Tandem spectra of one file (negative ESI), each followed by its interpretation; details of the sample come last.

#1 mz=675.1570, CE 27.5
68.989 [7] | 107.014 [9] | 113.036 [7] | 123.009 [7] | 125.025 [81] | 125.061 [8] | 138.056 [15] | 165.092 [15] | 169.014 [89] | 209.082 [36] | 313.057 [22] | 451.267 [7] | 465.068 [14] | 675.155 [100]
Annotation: C31H31O17-; most likely C31H32O17 as [M-H]-. No structure assigned.
Peaks: 125.025 C6H5O3-; 125.061 C7H9O2-; 165.092 C10H13O2-; 169.014 C7H5O5-; 209.082 C11H13O4-; 313.057 C13H13O9-; 465.068 C20H17O13-; 675.155 C31H31O17- precursor

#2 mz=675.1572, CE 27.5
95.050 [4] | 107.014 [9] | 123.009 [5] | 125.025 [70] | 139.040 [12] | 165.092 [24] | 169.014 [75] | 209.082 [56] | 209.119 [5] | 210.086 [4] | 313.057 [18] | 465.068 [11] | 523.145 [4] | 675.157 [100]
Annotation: C31H31O17-; most likely C31H32O17 as [M-H]-. No structure assigned. Class: Organooxygen compounds.
Peaks: 95.050 C6H7O-; 125.025 C6H5O3-; 139.040 C7H7O3-; 165.092 C10H13O2-; 169.014 C7H5O5-; 209.082 C11H13O4-; 209.119 C12H17O3-; 313.057 C13H13O9-; 465.068 C20H17O13-; 523.145 C24H27O13- (loss of C7H4O4); 675.157 C31H31O17- precursor

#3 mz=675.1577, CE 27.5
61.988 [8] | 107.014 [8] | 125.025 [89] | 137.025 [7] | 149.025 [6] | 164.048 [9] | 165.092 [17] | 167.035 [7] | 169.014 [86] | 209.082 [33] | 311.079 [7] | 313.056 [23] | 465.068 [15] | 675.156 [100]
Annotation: C31H31O17-; most likely C31H32O17 as [M-H]-. No structure assigned. Class: Organooxygen compounds.
Peaks: 125.025 C6H5O3-; 137.025 C7H5O3-; 149.025 C8H5O3-; 165.092 C10H13O2-; 167.035 C8H7O4-; 169.014 C7H5O5-; 209.082 C11H13O4-; 311.079 C14H15O8-; 313.056 C13H13O9-; 465.068 C20H17O13-; 675.156 C31H31O17- precursor

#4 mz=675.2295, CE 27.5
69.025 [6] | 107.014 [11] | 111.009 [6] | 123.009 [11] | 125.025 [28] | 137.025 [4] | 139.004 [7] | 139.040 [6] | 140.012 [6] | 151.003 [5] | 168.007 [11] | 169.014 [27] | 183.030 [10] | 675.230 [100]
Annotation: C33H39O15-; most likely C33H40O15 as [M-H]-. No structure assigned.
Peaks: 111.009 C5H3O3-; 125.025 C6H5O3-; 137.025 C7H5O3-; 139.040 C7H7O3-; 140.012 C6H4O4-•; 168.007 C7H4O5-•; 169.014 C7H5O5-; 183.030 C8H7O5-; 675.230 C33H39O15- precursor

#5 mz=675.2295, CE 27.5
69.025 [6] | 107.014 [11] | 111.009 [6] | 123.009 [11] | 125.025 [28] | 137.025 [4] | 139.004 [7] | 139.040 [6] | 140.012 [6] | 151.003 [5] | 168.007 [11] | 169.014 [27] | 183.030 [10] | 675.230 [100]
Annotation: C33H39O15-; most likely C33H40O15 as [M-H]-. No structure assigned.
Peaks: 111.009 C5H3O3-; 125.025 C6H5O3-; 137.025 C7H5O3-; 139.040 C7H7O3-; 140.012 C6H4O4-•; 168.007 C7H4O5-•; 169.014 C7H5O5-; 183.030 C8H7O5-; 675.230 C33H39O15- precursor

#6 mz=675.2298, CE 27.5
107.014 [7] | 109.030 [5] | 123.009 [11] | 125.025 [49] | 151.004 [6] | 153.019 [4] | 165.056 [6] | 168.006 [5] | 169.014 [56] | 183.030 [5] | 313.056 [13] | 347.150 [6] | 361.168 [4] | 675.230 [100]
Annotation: C33H39O15-; most likely C33H40O15 as [M-H]-. No structure assigned.
Peaks: 109.030 C6H5O2-; 125.025 C6H5O3-; 153.019 C7H5O4-; 165.056 C9H9O3-; 169.014 C7H5O5-; 183.030 C8H7O5-; 313.056 C13H13O9-; 347.150 C19H23O6-; 675.230 C33H39O15- precursor
Chance of each structure for C33H40O15 [M-H]-: COc1cc(CC(CO)C(CO)Cc2ccc(OC3OC(COC(=O)c4cc(O)c(O)c(O)c4)C(O)C(O)C3O)c(OC)c2)ccc1O (in silico), p=0.12; other, p=0.88

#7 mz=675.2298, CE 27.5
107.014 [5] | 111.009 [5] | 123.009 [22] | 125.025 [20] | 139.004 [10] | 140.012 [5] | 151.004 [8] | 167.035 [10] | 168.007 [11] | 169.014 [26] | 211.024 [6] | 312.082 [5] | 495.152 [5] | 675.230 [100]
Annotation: C33H39O15-; most likely C33H40O15 as [M-H]-. No structure assigned.
Peaks: 111.009 C5H3O3-; 125.025 C6H5O3-; 140.012 C6H4O4-•; 167.035 C8H7O4-; 168.007 C7H4O5-•; 169.014 C7H5O5-; 211.024 C9H7O6-; 495.152 C23H27O12- (loss of C10H12O3); 675.230 C33H39O15- precursor

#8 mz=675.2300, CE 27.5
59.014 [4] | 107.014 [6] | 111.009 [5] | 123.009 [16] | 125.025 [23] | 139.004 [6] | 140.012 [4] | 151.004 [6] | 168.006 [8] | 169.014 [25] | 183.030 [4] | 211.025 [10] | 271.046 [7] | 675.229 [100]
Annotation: C33H39O15-; most likely C33H40O15 as [M-H]-. No structure assigned.
Peaks: 59.014 C2H3O2-; 111.009 C5H3O3-; 125.025 C6H5O3-; 140.012 C6H4O4-•; 168.006 C7H4O5-•; 169.014 C7H5O5-; 183.030 C8H7O5-; 211.025 C9H7O6-; 271.046 C11H11O8-; 675.229 C33H39O15- precursor

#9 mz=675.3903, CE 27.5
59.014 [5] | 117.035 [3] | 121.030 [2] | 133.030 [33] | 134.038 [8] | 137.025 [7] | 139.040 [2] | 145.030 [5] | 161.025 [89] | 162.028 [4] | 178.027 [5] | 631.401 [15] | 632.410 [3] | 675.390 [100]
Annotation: C41H55O8-; most likely C41H56O8 as [M-H]-. No structure assigned. Class: Prenol lipids.
Peaks: 59.014 C2H3O2-; 133.030 C8H5O2-; 137.025 C7H5O3-; 145.030 C9H5O2-; 161.025 C9H5O3-; 631.401 C40H55O6- (loss of CO2); 675.390 C41H55O8- precursor

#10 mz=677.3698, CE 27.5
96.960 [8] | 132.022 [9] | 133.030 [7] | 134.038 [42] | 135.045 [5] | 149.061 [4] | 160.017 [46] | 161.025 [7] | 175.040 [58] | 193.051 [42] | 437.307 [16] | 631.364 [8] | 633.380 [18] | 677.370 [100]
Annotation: Ion formula C40H53O9-; adduct and structure open.
Peaks: 133.030 C8H5O2-; 134.038 C8H6O2-•; 135.045 C8H7O2-; 149.061 C9H9O2-; 161.025 C9H5O3-; 175.040 C10H7O3-; 193.051 C10H9O4-; 437.307 C29H41O3-; 631.364 C39H51O7- (loss of CH2O2); 633.380 C39H53O7- (loss of CO2); 677.370 C40H53O9- precursor

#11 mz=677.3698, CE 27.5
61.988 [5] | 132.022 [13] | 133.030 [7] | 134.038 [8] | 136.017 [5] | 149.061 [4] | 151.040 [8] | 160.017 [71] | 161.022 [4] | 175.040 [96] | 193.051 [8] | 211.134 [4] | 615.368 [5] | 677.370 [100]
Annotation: Ion formula C40H53O9-; adduct and structure open.
Peaks: 133.030 C8H5O2-; 149.061 C9H9O2-; 151.040 C8H7O3-; 175.040 C10H7O3-; 193.051 C10H9O4-; 211.134 C12H19O3-; 615.368 C39H51O6- (loss of CH2O3); 677.370 C40H53O9- precursor

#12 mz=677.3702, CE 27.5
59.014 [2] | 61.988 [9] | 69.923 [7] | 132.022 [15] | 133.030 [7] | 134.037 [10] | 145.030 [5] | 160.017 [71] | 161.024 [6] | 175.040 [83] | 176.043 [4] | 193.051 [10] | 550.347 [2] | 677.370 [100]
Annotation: Ion formula C40H53O9-; adduct and structure open.
Peaks: 133.030 C8H5O2-; 134.037 C8H6O2-•; 145.030 C9H5O2-; 161.024 C9H5O3-; 175.040 C10H7O3-; 193.051 C10H9O4-; 677.370 C40H53O9- precursor

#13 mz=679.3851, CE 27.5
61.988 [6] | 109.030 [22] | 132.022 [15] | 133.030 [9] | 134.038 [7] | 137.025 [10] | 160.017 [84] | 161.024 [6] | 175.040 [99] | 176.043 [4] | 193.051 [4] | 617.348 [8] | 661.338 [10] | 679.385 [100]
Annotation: C40H55O9-; most likely C40H56O9 as [M-H]-. No structure assigned.
Peaks: 109.030 C6H5O2-; 133.030 C8H5O2-; 137.025 C7H5O3-; 175.040 C10H7O3-; 193.051 C10H9O4-; 617.348 C38H49O7- (loss of C2H6O2); 679.385 C40H55O9- precursor

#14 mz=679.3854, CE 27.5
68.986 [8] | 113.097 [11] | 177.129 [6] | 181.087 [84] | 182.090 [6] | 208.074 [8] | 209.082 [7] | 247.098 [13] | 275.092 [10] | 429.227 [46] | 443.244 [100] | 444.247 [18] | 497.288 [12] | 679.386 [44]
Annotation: C40H55O9-; most likely C40H56O9 as [M-H]-. No structure assigned.
Peaks: 113.097 C7H13O-; 177.129 C12H17O-; 181.087 C10H13O3-; 209.082 C11H13O4-; 247.098 C14H15O4-; 275.092 C15H15O5-; 429.227 C25H33O6-; 443.244 C26H35O6-; 679.386 C40H55O9- precursor

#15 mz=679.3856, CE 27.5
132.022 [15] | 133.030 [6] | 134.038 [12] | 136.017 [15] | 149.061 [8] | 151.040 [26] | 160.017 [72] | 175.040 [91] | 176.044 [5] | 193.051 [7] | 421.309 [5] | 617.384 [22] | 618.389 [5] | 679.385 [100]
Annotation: C40H55O9-; most likely C40H56O9 as [M-H]-. No structure assigned.
Peaks: 133.030 C8H5O2-; 134.038 C8H6O2-•; 136.017 C7H4O3-•; 149.061 C9H9O2-; 151.040 C8H7O3-; 175.040 C10H7O3-; 193.051 C10H9O4-; 617.384 C39H53O6- (loss of CH2O3); 679.385 C40H55O9- precursor

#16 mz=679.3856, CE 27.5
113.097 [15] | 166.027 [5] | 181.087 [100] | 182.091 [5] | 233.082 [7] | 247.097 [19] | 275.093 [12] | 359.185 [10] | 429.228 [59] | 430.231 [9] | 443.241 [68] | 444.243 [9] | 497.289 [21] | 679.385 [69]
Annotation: Ion formula C40H55O9-; adduct and structure open.
Peaks: 113.097 C7H13O-; 181.087 C10H13O3-; 233.082 C13H13O4-; 247.097 C14H15O4-; 275.093 C15H15O5-; 429.228 C25H33O6-; 679.385 C40H55O9- precursor

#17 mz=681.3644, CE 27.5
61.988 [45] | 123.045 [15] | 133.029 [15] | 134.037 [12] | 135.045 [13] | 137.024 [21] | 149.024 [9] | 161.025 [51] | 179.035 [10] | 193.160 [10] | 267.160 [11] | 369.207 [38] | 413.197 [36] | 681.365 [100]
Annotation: Ion formula C39H53O10-; adduct and structure open.
Peaks: 123.045 C7H7O2-; 133.029 C8H5O2-; 134.037 C8H6O2-•; 135.045 C8H7O2-; 137.024 C7H5O3-; 149.024 C8H5O3-; 161.025 C9H5O3-; 179.035 C9H7O4-; 193.160 C13H21O-; 267.160 C15H23O4-; 369.207 C23H29O4-; 413.197 C24H29O6-; 681.365 C39H53O10- precursor

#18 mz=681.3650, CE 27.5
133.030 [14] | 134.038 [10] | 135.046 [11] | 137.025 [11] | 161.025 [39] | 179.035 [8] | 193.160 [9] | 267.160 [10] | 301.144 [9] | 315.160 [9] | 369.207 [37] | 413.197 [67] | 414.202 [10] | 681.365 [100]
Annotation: C39H53O10-; most likely C39H54O10 as [M-H]-. No structure assigned.
Peaks: 133.030 C8H5O2-; 134.038 C8H6O2-•; 135.046 C8H7O2-; 137.025 C7H5O3-; 161.025 C9H5O3-; 179.035 C9H7O4-; 193.160 C13H21O-; 267.160 C15H23O4-; 301.144 C18H21O4-; 315.160 C19H23O4-; 369.207 C23H29O4-; 413.197 C24H29O6-; 681.365 C39H53O10- precursor

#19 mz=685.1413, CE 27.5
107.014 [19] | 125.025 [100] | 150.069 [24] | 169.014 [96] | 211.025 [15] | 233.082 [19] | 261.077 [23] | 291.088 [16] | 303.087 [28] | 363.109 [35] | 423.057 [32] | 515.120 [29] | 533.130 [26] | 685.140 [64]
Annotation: Ion formula C32H29O17-; adduct and structure open.
Peaks: 125.025 C6H5O3-; 150.069 C9H10O2-•; 169.014 C7H5O5-; 211.025 C9H7O6-; 233.082 C13H13O4-; 261.077 C14H13O5-; 291.088 C15H15O6-; 303.087 C16H15O6-; 363.109 C18H19O8-; 423.057 C18H15O12-; 515.120 C25H23O12- (loss of C7H6O5); 533.130 C25H25O13- (loss of C7H4O4); 685.140 C32H29O17- precursor

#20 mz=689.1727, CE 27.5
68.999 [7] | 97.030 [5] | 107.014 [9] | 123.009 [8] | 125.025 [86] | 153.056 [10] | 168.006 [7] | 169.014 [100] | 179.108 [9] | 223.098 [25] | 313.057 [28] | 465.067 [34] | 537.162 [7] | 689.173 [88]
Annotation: Ion formula C32H33O17-; adduct and structure open.
Peaks: 68.999 C3HO2-; 97.030 C5H5O2-; 125.025 C6H5O3-; 153.056 C8H9O3-; 169.014 C7H5O5-; 179.108 C11H15O2-; 223.098 C12H15O4-; 313.057 C13H13O9-; 465.067 C20H17O13-; 537.162 C25H29O13- (loss of C7H4O4); 689.173 C32H33O17- precursor

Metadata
Organism listed for the study: Callistemon rigidus
MS platform: Q Exactive
Title: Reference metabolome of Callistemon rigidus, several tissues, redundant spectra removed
